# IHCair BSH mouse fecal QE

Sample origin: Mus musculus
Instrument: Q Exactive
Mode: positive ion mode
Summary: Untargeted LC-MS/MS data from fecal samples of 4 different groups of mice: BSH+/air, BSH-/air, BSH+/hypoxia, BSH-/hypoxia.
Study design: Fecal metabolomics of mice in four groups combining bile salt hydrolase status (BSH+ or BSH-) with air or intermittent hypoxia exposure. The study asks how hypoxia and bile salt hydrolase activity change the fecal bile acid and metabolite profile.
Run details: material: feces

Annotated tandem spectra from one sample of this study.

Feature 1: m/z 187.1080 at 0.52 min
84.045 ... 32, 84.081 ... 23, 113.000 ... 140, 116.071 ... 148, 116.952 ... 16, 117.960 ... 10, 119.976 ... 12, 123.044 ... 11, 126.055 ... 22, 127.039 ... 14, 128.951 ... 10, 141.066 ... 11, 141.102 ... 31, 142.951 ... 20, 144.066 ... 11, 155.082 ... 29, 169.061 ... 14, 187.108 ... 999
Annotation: Composition C8H15N2O3+; not identified further. Likely class: Carboxylic acids and derivatives.
Annotated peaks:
84.045 = C4H6NO+ (C4H9NO2 lost)
84.081 = C5H10N+ (C3H5NO3 lost)
116.071 = C5H10NO2+ (C3H5NO lost)
123.044 = C7H7O2+ (CH8N2O lost)
126.055 = C6H8NO2+ (C2H7NO lost)
127.039 = C6H7O3+ (C2H8N2 lost)
141.066 = C6H9N2O2+ (C2H6O lost)
141.102 = C7H13N2O+ (CH2O2 lost)
144.066 = C6H10NO3+ (C2H5N lost)
155.082 = C7H11N2O2+ (CH4O lost)
187.108 = C8H15N2O3+ (precursor)
Candidates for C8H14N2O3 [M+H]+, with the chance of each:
Alanyl-proline, CC(N)C(=O)N1CCCC1C(=O)O: 0.15
not listed: 0.85

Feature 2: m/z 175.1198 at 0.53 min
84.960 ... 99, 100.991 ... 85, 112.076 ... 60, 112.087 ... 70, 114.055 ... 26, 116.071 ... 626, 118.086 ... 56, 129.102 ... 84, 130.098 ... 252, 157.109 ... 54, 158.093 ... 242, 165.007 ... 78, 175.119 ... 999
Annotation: Composition C6H15N4O2+; not identified further. Possibly formed in the source.
Annotated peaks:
112.087 = C5H10N3+ (CH5NO2 lost)
114.055 = C5H8NO2+ (CH7N3 lost)
116.071 = C5H10NO2+ (CH5N3 lost)
118.086 = C5H12NO2+ (CH3N3 lost)
130.098 = C5H12N3O+ (CH3NO lost)
157.109 = C6H13N4O+ (H2O lost)
158.093 = C6H12N3O2+ (NH3 lost)
175.119 = C6H15N4O2+ (precursor)

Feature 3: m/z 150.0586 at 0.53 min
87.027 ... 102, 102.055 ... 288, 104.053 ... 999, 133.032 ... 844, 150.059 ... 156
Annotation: C5H11NO2S, seen as [M+H]+; assigned to Methionine, CSCCC(N)C(=O)O.
Annotated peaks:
87.027 = C4H7S+ (CH5NO2 lost)
102.055 = C4H8NO2+ (CH4S lost)
104.053 = C4H10NS+ (CH2O2 lost)
133.032 = C5H9O2S+ (NH3 lost)
150.059 = C5H12NO2S+ (precursor)
Candidates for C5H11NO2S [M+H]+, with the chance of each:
Methionine, CSCCC(N)C(=O)O: 0.91
not listed: 0.09

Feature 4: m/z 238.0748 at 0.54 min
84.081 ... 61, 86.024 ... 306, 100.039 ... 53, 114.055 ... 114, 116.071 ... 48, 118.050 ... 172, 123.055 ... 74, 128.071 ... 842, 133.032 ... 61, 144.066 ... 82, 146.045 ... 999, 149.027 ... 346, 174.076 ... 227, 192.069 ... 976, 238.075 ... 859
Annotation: Ion C8H16NO5S+, likely [M+H]+ of C8H15NO5S; structure open.
Annotated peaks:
84.081 = C5H10N+ (C3H6O5S lost)
86.024 = C3H4NO2+ (C5H12O3S lost)
100.039 = C4H6NO2+ (C4H10O3S lost)
114.055 = C5H8NO2+ (C3H8O3S lost)
116.071 = C5H10NO2+ (C3H6O3S lost)
118.050 = C4H8NO3+ (C4H8O2S lost)
128.071 = C6H10NO2+ (C2H6O3S lost)
133.032 = C5H9O2S+ (C3H7NO3 lost)
144.066 = C6H10NO3+ (C2H6O2S lost)
146.045 = C5H8NO4+ (C3H8OS lost)
149.027 = C5H9O3S+ (C3H7NO2 lost)
174.076 = C7H12NO4+ (CH4OS lost)
192.069 = C7H14NO3S+ (CH2O2 lost)
238.075 = C8H16NO5S+ (precursor)
Candidates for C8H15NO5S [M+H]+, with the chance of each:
CC(NC(CC[S+](C)[O-])C(=O)O)C(=O)O (in silico): 0.12
CC(O)C(=O)NC(CCS(C)=O)C(=O)O (in silico): 0.07
not listed: 0.81

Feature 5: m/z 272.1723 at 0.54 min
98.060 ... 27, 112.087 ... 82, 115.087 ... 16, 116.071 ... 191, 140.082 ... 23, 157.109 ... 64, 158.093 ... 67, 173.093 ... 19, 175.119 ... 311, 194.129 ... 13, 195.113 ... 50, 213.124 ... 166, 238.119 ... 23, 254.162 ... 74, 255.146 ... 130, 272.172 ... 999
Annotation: Ion C11H22N5O3+, likely [M+H]+ of C11H21N5O3; structure open. Likely class: Carboxylic acids and derivatives.
Annotated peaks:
98.060 = C5H8NO+ (C6H14N4O2 lost)
112.087 = C5H10N3+ (C6H12N2O3 lost)
115.087 = C5H11N2O+ (C6H11N3O2 lost)
116.071 = C5H10NO2+ (C6H12N4O lost)
140.082 = C6H10N3O+ (C5H12N2O2 lost)
157.109 = C6H13N4O+ (C5H9NO2 lost)
158.093 = C6H12N3O2+ (C5H10N2O lost)
173.093 = C7H13N2O3+ (C4H9N3 lost)
175.119 = C6H15N4O2+ (C5H7NO lost)
194.129 = C10H16N3O+ (CH6N2O2 lost)
195.113 = C10H15N2O2+ (CH7N3O lost)
213.124 = C10H17N2O3+ (CH5N3 lost)
254.162 = C11H20N5O2+ (H2O lost)
255.146 = C11H19N4O3+ (NH3 lost)
272.172 = C11H22N5O3+ (precursor)
Candidates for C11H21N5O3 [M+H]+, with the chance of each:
NC(N)=NCCCC(N)C(=O)N1CCCC1C(=O)O: 0.45
not listed: 0.55

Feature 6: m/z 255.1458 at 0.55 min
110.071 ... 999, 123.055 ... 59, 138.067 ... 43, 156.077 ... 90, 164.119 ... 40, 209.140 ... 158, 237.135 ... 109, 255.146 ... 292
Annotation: Formula C11H18N4O3, ion [M+H]+. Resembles histidyl-dl-valine (CC(C)C(NC(=O)C(N)Cc1c[nH]cn1)C(=O)O) but not peak for peak; possibly an isomer.
Annotated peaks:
110.071 = C5H8N3+ (C6H11NO3 lost)
138.067 = C6H8N3O+ (C5H11NO2 lost)
156.077 = C6H10N3O2+ (C5H9NO lost)
164.119 = C9H14N3+ (C2H5NO3 lost)
209.140 = C10H17N4O+ (CH2O2 lost)
237.135 = C11H17N4O2+ (H2O lost)
255.146 = C11H19N4O3+ (precursor)

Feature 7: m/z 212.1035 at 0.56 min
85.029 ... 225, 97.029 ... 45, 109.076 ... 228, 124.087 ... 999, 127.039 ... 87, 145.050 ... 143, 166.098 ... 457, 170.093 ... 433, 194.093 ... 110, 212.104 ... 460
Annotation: Level 3: C9H13N3O3 | [M+H]+ | N-Acetyl-3-methylhistidine or isomer | CC(=O)NC(Cc1cncn1C)C(=O)O.
Annotated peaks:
109.076 = C6H9N2+ (C3H5NO3 lost)
124.087 = C6H10N3+ (C3H4O3 lost)
166.098 = C8H12N3O+ (CH2O2 lost)
170.093 = C7H12N3O2+ (C2H2O lost)
194.093 = C9H12N3O2+ (H2O lost)
212.104 = C9H14N3O3+ (precursor)

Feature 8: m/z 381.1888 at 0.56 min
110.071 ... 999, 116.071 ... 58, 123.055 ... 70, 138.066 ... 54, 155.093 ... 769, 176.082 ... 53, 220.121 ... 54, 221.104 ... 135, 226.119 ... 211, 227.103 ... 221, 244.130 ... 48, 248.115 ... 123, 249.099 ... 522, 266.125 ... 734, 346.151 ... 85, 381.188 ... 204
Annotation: Ion C16H25N6O5+, likely [M+H]+ of C16H24N6O5; structure open. Likely class: Carboxylic acids and derivatives.
Annotated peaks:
110.071 = C5H8N3+
116.071 = C5H10NO2+
123.055 = C6H7N2O+
138.066 = C6H8N3O+
155.093 = C6H11N4O+
176.082 = C9H10N3O+
220.121 = C10H14N5O+ (C6H11NO4 lost)
221.104 = C10H13N4O2+ (C6H12N2O3 lost)
226.119 = C10H16N3O3+ (C6H9N3O2 lost)
227.103 = C10H15N2O4+ (C6H10N4O lost)
244.130 = C10H18N3O4+ (C6H7N3O lost)
248.115 = C11H14N5O2+ (C5H11NO3 lost)
249.099 = C11H13N4O3+ (C5H12N2O2 lost)
266.125 = C11H16N5O3+ (C5H9NO2 lost)
346.151 = C16H20N5O4+ (H2O + NH3 lost)
381.188 = C16H25N6O5+ (precursor)
Candidates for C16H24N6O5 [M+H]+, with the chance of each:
NC(=O)CCC(NC(=O)C(N)Cc1cnc[nH]1)C(=O)N1CCCC1C(=O)O: 0.43
not listed: 0.57
